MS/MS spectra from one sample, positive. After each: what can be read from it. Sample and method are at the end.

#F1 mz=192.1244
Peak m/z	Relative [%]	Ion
81.034	38
108.056	4	C5H6N3+
110.071	15	C5H8N3+
125.082	45	C5H9N4+
126.066	28
133.076	8	C8H9N2+
134.071	5	C7H8N3+
146.097	14
149.082	100	C7H9N4+
150.086	13
150.103	5	C8H12N3+
151.098	16	C7H11N4+
152.057	23
152.105	3
152.118	3
174.091	5
175.098	4
192.124	85	C9H14N5+ (precursor)
Annotation: The ion is C9H14N5+. RT = 32 s

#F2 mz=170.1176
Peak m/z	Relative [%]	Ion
83.086	5	C6H11+
89.071	29
93.070	5	C7H9+
100.112	100	C6H14N+
110.097	5	C7H12N+
111.080	12	C7H11O+
124.112	3
125.096	5	C8H13O+
125.115	7
128.143	5
152.107	8	C9H14NO+
153.091	18	C9H13O2+
154.094	3
170.118	46	C9H16NO2+ (precursor)
Annotation: The ion is C9H16NO2+. RT = 37 s

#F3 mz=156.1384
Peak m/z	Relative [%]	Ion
81.002	2
83.049	6	C5H7O+
84.081	3	C5H10N+
96.080	4	C6H10N+
98.096	53	C6H12N+
99.081	20	C6H11O+
99.100	5
100.112	4	C6H14N+
101.107	14
113.107	34
114.091	20	C6H12NO+
116.070	12
133.041	3
156.138	100	C9H18NO+ (precursor)
Annotation: Likely formula C9H17NO ([M+H]+, ion C9H18NO+). RT = 230 s

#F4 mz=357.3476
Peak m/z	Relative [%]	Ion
296.294	100	C19H38NO+
297.297	32
357.347	7	C21H45N2O2+ (precursor)
Annotation: The ion is C21H45N2O2+. RT = 248 s.
Chance of each structure for C21H44N2O2 [M+H]+: 3-(hexadecanoylamino)-N,N-dimethylpropan-1-amine oxide, CCCCCCCCCCCCCCCC(=O)NCCC[N+](C)(C)[O-] (11%) | N-[3-(2-hydroxyethylamino)propyl]hexadecanamide, CCCCCCCCCCCCCCCC(=O)NCCCNCCO (6%) | N-[2-(2-hydroxyethylamino)ethyl]heptadecanamide, CCCCCCCCCCCCCCCCC(=O)NCCNCCO (6%) | other (77%)

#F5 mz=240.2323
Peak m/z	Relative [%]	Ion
95.085	4	C7H11+
100.112	10	C6H14N+
124.112	4	C8H14N+
126.127	2	C8H16N+
141.139	2
167.153	2
183.173	2
240.232	100	C15H30NO+ (precursor)
Annotation: The ion is C15H30NO+. RT = 255 s

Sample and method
Acquired on: Q Exactive
Study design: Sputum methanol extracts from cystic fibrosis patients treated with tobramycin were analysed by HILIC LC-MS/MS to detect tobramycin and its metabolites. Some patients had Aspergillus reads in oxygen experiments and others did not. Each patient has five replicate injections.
Run details: run type: standard; method: HILIC positive DDA Q Exactive; material: tobramycin
Project: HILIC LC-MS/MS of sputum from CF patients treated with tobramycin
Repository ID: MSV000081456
